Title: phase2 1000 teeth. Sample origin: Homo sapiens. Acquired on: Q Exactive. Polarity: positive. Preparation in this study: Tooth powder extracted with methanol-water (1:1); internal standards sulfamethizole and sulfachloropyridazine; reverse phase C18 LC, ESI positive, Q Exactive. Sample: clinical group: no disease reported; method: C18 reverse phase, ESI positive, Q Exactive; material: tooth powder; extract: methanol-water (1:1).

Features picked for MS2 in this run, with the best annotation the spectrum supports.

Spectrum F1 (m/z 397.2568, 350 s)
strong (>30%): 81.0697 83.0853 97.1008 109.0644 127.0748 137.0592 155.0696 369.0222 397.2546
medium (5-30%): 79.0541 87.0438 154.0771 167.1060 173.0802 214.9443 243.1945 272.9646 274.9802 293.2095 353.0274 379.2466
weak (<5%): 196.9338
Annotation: Best ion formula, uncertain: C22H37O6+.
Peak assignments: 79.0541 C6H7+; 81.0697 C6H9+; 83.0853 C6H11+; 87.0438 C4H7O2+; 97.1008 C7H13+; 109.0644 C7H9O+; 127.0748 C7H11O2+; 137.0592 C8H9O2+; 154.0771 C12H10+•; 155.0696 C8H11O3+; 167.1060 C10H15O2+; 173.0802 C8H13O4+; 243.1945 C14H27O3+; 293.2095 C18H29O3+; 379.2466 C22H35O5+ loss of H2O; 397.2546 C22H37O6+ (precursor)

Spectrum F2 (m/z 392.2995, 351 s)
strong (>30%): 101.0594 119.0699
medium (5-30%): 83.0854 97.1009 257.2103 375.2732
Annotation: C20H42NO6+; most likely C20H38O6 as [M+NH4]+. No structure assigned.
Peak assignments: 83.0854 C6H11+; 97.1009 C7H13+; 101.0594 C5H9O2+; 119.0699 C5H11O3+; 257.2103 C15H29O3+; 375.2732 C20H39O6+ loss of NH3
Ranked candidates for C20H38O6 [M+NH4]+: CCOCCC(=O)OCCCCCCCCCCOC(=O)CCOCC (in silico), p=0.08; 10-(5-hydroxypentanoyloxy)decyl 5-hydroxypentanoate, O=C(CCCCO)OCCCCCCCCCCOC(=O)CCCCO, p=0.04; CCOC(=O)CCOCCCCCCCCCCOCCC(=O)OCC (in silico), p=0.03; not listed, p=0.85

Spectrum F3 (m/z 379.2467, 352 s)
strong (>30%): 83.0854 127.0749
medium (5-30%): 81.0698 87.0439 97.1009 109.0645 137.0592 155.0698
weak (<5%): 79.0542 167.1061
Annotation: Best ion formula, uncertain: C22H35O5+.
Peak assignments: 79.0542 C6H7+; 81.0698 C6H9+; 83.0854 C6H11+; 87.0439 C4H7O2+; 97.1009 C7H13+; 109.0645 C7H9O+; 127.0749 C7H11O2+; 137.0592 C8H9O2+; 155.0698 C8H11O3+

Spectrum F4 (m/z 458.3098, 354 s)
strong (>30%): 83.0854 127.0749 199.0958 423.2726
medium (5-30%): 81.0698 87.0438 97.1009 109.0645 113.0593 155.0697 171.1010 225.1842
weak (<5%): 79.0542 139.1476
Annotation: Best ion formula, uncertain: C24H44NO7+.
Peak assignments: 81.0698 C6H9+; 83.0854 C6H11+; 87.0438 C4H7O2+; 97.1009 C7H13+; 109.0645 C7H9O+; 113.0593 C6H9O2+; 127.0749 C7H11O2+; 155.0697 C8H11O3+; 171.1010 C9H15O3+; 199.0958 C10H15O4+; 225.1842 C14H25O2+; 423.2726 C24H39O6+ loss of H2O + NH3

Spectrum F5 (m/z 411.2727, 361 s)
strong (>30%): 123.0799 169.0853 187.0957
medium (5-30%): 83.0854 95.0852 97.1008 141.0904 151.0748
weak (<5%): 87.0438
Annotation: Best ion formula, uncertain: C23H39O6+. Another ion of the same compound would help confirm this.
Peak assignments: 83.0854 C6H11+; 87.0438 C4H7O2+; 95.0852 C7H11+; 97.1008 C7H13+; 123.0799 C8H11O+; 141.0904 C8H13O2+; 151.0748 C9H11O2+; 169.0853 C9H13O3+; 187.0957 C9H15O4+

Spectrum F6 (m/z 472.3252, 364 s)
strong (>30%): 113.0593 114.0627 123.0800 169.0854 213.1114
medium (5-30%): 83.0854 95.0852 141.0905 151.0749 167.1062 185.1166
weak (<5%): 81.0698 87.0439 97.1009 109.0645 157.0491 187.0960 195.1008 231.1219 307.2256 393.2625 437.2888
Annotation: Formula only (level 4): ion C25H46NO7+; adduct uncertain.
Peak assignments: 83.0854 C6H11+; 87.0439 C4H7O2+; 95.0852 C7H11+; 97.1009 C7H13+; 113.0593 C6H9O2+; 123.0800 C8H11O+; 141.0905 C8H13O2+; 151.0749 C9H11O2+; 167.1062 C10H15O2+; 169.0854 C9H13O3+; 185.1166 C10H17O3+; 195.1008 C11H15O3+; 213.1114 C11H17O4+; 231.1219 C11H19O5+

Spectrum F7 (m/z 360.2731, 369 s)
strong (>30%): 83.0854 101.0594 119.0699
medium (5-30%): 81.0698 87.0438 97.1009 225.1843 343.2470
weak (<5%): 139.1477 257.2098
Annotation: Best ion formula, uncertain: C19H38NO5+.
Peak assignments: 81.0698 C6H9+; 83.0854 C6H11+; 87.0438 C4H7O2+; 97.1009 C7H13+; 101.0594 C5H9O2+; 119.0699 C5H11O3+; 139.1477 C10H19+; 225.1843 C14H25O2+; 343.2470 C19H35O5+ loss of NH3

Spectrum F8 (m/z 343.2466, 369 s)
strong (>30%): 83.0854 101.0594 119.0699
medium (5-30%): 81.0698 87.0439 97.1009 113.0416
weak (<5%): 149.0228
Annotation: Best ion formula, uncertain: C19H35O5+.
Peak assignments: 81.0698 C6H9+; 83.0854 C6H11+; 87.0439 C4H7O2+; 97.1009 C7H13+; 101.0594 C5H9O2+; 119.0699 C5H11O3+

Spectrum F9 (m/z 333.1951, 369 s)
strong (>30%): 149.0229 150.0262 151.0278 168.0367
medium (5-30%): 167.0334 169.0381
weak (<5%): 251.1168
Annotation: Unassigned.

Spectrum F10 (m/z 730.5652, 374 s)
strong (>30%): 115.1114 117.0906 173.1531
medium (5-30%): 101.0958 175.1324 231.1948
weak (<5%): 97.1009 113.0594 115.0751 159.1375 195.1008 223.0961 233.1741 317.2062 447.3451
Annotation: C37H80NO12+; most likely C37H76O12 as [M+NH4]+. No structure assigned. Class: Organooxygen compounds.
Peak assignments: 97.1009 C7H13+; 101.0958 C6H13O+; 115.1114 C7H15O+; 117.0906 C6H13O2+; 173.1531 C10H21O2+; 175.1324 C9H19O3+; 231.1948 C13H27O3+
Ranked candidates for C37H76O12 [M+NH4]+: CCCCOCC(C)OCC(C)OCC(C)OCC(C)OCC(C)OCC(C)OCC(C)OCC(C)OCC(C)OCC(C)OCC(C)O, p=0.38; CCCCOC(C)COC(C)COC(C)COC(C)COC(C)COC(C)COC(C)COC(C)COC(C)COC(C)COC(C)CO, p=0.13; CCCCOCCCOCCCOCCCOCCCOCCCOCCCOCCCOCCCOCCCOCCCOCCCO, p=0.03; not listed, p=0.46

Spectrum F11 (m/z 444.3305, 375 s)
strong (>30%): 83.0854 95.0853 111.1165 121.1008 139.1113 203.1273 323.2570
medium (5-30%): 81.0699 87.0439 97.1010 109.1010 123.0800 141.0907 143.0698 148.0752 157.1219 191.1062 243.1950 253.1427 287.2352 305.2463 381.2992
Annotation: Best ion formula, uncertain: C24H46NO6+.
Peak assignments: 81.0699 C6H9+; 83.0854 C6H11+; 87.0439 C4H7O2+; 95.0853 C7H11+; 97.1010 C7H13+; 109.1010 C8H13+; 111.1165 C8H15+; 121.1008 C9H13+; 123.0800 C8H11O+; 139.1113 C9H15O+; 141.0907 C8H13O2+; 143.0698 C7H11O3+; 157.1219 C9H17O2+; 191.1062 C12H15O2+; 203.1273 C10H19O4+; 243.1950 C14H27O3+; 323.2570 C20H35O3+; 381.2992 C23H41O4+ loss of CH5NO2

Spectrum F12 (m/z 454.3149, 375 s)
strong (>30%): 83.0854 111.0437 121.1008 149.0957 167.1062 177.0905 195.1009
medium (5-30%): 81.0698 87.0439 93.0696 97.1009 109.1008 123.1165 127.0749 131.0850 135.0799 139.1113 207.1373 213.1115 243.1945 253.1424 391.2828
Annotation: Best ion formula, uncertain: C25H44NO6+.
Peak assignments: 81.0698 C6H9+; 83.0854 C6H11+; 87.0439 C4H7O2+; 93.0696 C7H9+; 97.1009 C7H13+; 109.1008 C8H13+; 111.0437 C6H7O2+; 121.1008 C9H13+; 123.1165 C9H15+; 127.0749 C7H11O2+; 131.0850 C10H11+; 135.0799 C9H11O+; 139.1113 C9H15O+; 149.0957 C10H13O+; 167.1062 C10H15O2+; 177.0905 C11H13O2+; 195.1009 C11H15O3+; 207.1373 C13H19O2+; 213.1115 C11H17O4+; 243.1945 C14H27O3+; 253.1424 C14H21O4+; 391.2828 C24H39O4+ loss of CH5NO2

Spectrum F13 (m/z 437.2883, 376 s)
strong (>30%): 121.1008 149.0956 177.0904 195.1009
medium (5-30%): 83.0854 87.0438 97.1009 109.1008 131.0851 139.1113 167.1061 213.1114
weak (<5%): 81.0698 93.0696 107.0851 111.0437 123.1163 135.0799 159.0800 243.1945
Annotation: Best ion formula, uncertain: C25H41O6+.
Peak assignments: 83.0854 C6H11+; 87.0438 C4H7O2+; 97.1009 C7H13+; 109.1008 C8H13+; 121.1008 C9H13+; 131.0851 C10H11+; 139.1113 C9H15O+; 149.0956 C10H13O+; 167.1061 C10H15O2+; 177.0904 C11H13O2+; 195.1009 C11H15O3+; 213.1114 C11H17O4+; 243.1945 C14H27O3+

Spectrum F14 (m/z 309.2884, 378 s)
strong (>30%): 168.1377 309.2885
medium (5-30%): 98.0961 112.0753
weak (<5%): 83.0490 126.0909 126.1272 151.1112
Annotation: C19H37N2O+; most likely C19H36N2O as [M+H]+. No structure assigned.
Peak assignments: 98.0961 C6H12N+; 112.0753 C6H10NO+; 126.0909 C7H12NO+; 168.1377 C10H18NO+; 309.2885 C19H37N2O+ (precursor)

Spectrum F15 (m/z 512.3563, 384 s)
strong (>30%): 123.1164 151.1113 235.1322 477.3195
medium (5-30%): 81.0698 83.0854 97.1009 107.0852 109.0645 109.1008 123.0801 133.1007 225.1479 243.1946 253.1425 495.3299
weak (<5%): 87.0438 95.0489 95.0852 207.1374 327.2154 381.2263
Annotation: Ion formula C28H50NO7+; adduct and structure open.
Peak assignments: 81.0698 C6H9+; 83.0854 C6H11+; 87.0438 C4H7O2+; 97.1009 C7H13+; 107.0852 C8H11+; 109.0645 C7H9O+; 109.1008 C8H13+; 123.0801 C8H11O+; 123.1164 C9H15+; 133.1007 C10H13+; 151.1113 C10H15O+; 225.1479 C13H21O3+; 235.1322 C14H19O3+; 243.1946 C14H27O3+; 253.1425 C14H21O4+; 381.2263 C21H33O6+; 477.3195 C28H45O6+ loss of H2O + NH3; 495.3299 C28H47O7+ loss of NH3

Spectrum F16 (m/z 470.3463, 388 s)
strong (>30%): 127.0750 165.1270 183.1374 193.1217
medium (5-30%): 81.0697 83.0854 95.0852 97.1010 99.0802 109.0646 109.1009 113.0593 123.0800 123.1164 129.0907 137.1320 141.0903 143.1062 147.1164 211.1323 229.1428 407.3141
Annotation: Best ion formula, uncertain: C26H48NO6+.
Peak assignments: 81.0697 C6H9+; 83.0854 C6H11+; 95.0852 C7H11+; 97.1010 C7H13+; 99.0802 C6H11O+; 109.0646 C7H9O+; 109.1009 C8H13+; 113.0593 C6H9O2+; 123.0800 C8H11O+; 123.1164 C9H15+; 127.0750 C7H11O2+; 129.0907 C7H13O2+; 137.1320 C10H17+; 141.0903 C8H13O2+; 143.1062 C8H15O2+; 147.1164 C11H15+; 165.1270 C11H17O+; 183.1374 C11H19O2+; 193.1217 C12H17O2+; 211.1323 C12H19O3+; 229.1428 C12H21O4+; 407.3141 C25H43O4+ loss of CH5NO2

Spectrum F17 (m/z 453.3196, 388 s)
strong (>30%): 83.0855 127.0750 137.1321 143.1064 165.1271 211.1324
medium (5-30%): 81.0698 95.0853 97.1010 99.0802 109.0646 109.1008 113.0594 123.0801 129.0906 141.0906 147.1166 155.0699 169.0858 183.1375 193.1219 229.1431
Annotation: Best ion formula, uncertain: C26H45O6+.
Peak assignments: 81.0698 C6H9+; 83.0855 C6H11+; 95.0853 C7H11+; 97.1010 C7H13+; 99.0802 C6H11O+; 109.0646 C7H9O+; 109.1008 C8H13+; 113.0594 C6H9O2+; 123.0801 C8H11O+; 127.0750 C7H11O2+; 129.0906 C7H13O2+; 137.1321 C10H17+; 141.0906 C8H13O2+; 143.1064 C8H15O2+; 147.1166 C11H15+; 155.0699 C8H11O3+; 165.1271 C11H17O+; 169.0858 C9H13O3+; 183.1375 C11H19O2+; 193.1219 C12H17O2+; 211.1324 C12H19O3+; 229.1431 C12H21O4+

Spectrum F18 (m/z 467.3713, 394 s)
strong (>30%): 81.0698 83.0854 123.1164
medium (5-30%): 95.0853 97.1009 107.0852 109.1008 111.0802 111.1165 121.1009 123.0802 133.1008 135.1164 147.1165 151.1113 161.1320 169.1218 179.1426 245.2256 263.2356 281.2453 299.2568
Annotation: Ion formula C28H51O5+; adduct and structure open.
Peak assignments: 81.0698 C6H9+; 83.0854 C6H11+; 95.0853 C7H11+; 97.1009 C7H13+; 107.0852 C8H11+; 109.1008 C8H13+; 111.0802 C7H11O+; 111.1165 C8H15+; 121.1009 C9H13+; 123.0802 C8H11O+; 123.1164 C9H15+; 133.1008 C10H13+; 135.1164 C10H15+; 147.1165 C11H15+; 151.1113 C10H15O+; 161.1320 C12H17+; 169.1218 C10H17O2+; 179.1426 C12H19O+; 245.2256 C18H29+; 263.2356 C18H31O+; 299.2568 C18H35O3+

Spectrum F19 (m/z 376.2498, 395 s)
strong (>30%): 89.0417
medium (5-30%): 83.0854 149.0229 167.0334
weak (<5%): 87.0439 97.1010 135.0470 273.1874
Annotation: Best formula C19H37NO4S as [M+H]+; not identified further.
Peak assignments: 83.0854 C6H11+; 89.0417 C4H9S+; 97.1010 C7H13+

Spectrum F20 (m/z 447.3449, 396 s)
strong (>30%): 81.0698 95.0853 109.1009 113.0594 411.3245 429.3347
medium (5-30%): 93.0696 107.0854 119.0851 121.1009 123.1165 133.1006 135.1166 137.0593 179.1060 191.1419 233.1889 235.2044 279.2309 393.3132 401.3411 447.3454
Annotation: Ion formula C28H47O4+; adduct and structure open.
Peak assignments: 81.0698 C6H9+; 93.0696 C7H9+; 95.0853 C7H11+; 107.0854 C8H11+; 109.1009 C8H13+; 113.0594 C6H9O2+; 119.0851 C9H11+; 121.1009 C9H13+; 123.1165 C9H15+; 133.1006 C10H13+; 135.1166 C10H15+; 137.0593 C8H9O2+; 179.1060 C11H15O2+; 191.1419 C13H19O+; 233.1889 C16H25O+; 235.2044 C16H27O+; 279.2309 C18H31O2+; 393.3132 C28H41O+ loss of 3 H2O; 401.3411 C27H45O2+ loss of CH2O2; 411.3245 C28H43O2+ loss of 2 H2O; 429.3347 C28H45O3+ loss of H2O; 447.3454 C28H47O4+ (precursor)

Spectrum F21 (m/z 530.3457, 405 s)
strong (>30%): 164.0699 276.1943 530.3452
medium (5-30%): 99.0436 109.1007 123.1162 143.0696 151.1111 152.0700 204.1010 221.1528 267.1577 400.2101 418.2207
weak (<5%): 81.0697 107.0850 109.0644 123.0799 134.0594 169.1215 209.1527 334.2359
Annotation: Ion formula C31H48NO6+; adduct and structure open.
Peak assignments: 99.0436 C5H7O2+; 109.1007 C8H13+; 123.0799 C8H11O+; 123.1162 C9H15+; 134.0594 C8H8NO+; 143.0696 C7H11O3+; 151.1111 C10H15O+; 152.0700 C8H10NO2+; 164.0699 C9H10NO2+; 204.1010 C12H14NO2+; 209.1527 C13H21O2+; 221.1528 C14H21O2+; 267.1577 C15H23O4+; 276.1943 C17H26NO2+; 400.2101 C23H30NO5+; 418.2207 C23H32NO6+; 530.3452 C31H48NO6+ (precursor)

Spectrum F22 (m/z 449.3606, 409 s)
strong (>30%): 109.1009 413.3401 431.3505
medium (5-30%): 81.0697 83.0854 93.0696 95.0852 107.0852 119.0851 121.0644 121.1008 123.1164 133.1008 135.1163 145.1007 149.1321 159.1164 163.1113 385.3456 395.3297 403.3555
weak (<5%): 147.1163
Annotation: Ion formula C28H49O4+; adduct and structure open.
Peak assignments: 81.0697 C6H9+; 83.0854 C6H11+; 93.0696 C7H9+; 95.0852 C7H11+; 107.0852 C8H11+; 109.1009 C8H13+; 119.0851 C9H11+; 121.0644 C8H9O+; 121.1008 C9H13+; 123.1164 C9H15+; 133.1008 C10H13+; 135.1163 C10H15+; 145.1007 C11H13+; 147.1163 C11H15+; 149.1321 C11H17+; 159.1164 C12H15+; 163.1113 C11H15O+; 385.3456 C27H45O+ loss of CH2O2 + H2O; 395.3297 C28H43O+ loss of 3 H2O; 403.3555 C27H47O2+ loss of CH2O2; 413.3401 C28H45O2+ loss of 2 H2O; 431.3505 C28H47O3+ loss of H2O

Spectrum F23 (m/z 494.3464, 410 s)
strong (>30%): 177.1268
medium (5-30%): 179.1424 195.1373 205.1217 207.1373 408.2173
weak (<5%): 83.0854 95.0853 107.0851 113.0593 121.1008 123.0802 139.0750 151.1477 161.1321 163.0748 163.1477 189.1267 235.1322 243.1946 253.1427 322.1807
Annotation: C28H48NO6+; most likely C28H44O6 as [M+NH4]+. No structure assigned.
Peak assignments: 83.0854 C6H11+; 113.0593 C6H9O2+; 121.1008 C9H13+; 177.1268 C12H17O+; 179.1424 C12H19O+; 195.1373 C12H19O2+; 205.1217 C13H17O2+; 207.1373 C13H19O2+

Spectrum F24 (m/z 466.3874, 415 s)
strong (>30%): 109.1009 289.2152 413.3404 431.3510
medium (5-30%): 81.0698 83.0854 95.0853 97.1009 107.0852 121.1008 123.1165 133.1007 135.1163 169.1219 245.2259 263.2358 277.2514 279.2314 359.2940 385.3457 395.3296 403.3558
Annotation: Ion formula C28H52NO4+; adduct and structure open.
Peak assignments: 81.0698 C6H9+; 83.0854 C6H11+; 95.0853 C7H11+; 97.1009 C7H13+; 107.0852 C8H11+; 109.1009 C8H13+; 121.1008 C9H13+; 123.1165 C9H15+; 133.1007 C10H13+; 135.1163 C10H15+; 169.1219 C10H17O2+; 245.2259 C18H29+; 263.2358 C18H31O+; 277.2514 C19H33O+; 279.2314 C18H31O2+; 385.3457 C27H45O+ loss of CH7NO3; 395.3296 C28H43O+ loss of H9NO3; 403.3558 C27H47O2+ loss of CH5NO2; 413.3404 C28H45O2+ loss of 2 H2O + NH3; 431.3510 C28H47O3+ loss of H2O + NH3

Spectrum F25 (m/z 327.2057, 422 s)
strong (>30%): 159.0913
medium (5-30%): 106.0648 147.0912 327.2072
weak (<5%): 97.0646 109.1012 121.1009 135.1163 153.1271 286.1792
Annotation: C20H27N2O2+; most likely C20H26N2O2 as [M+H]+. No structure assigned.
Peak assignments: 106.0648 C7H8N+; 147.0912 C9H11N2+; 159.0913 C10H11N2+; 327.2072 C20H27N2O2+ (precursor)
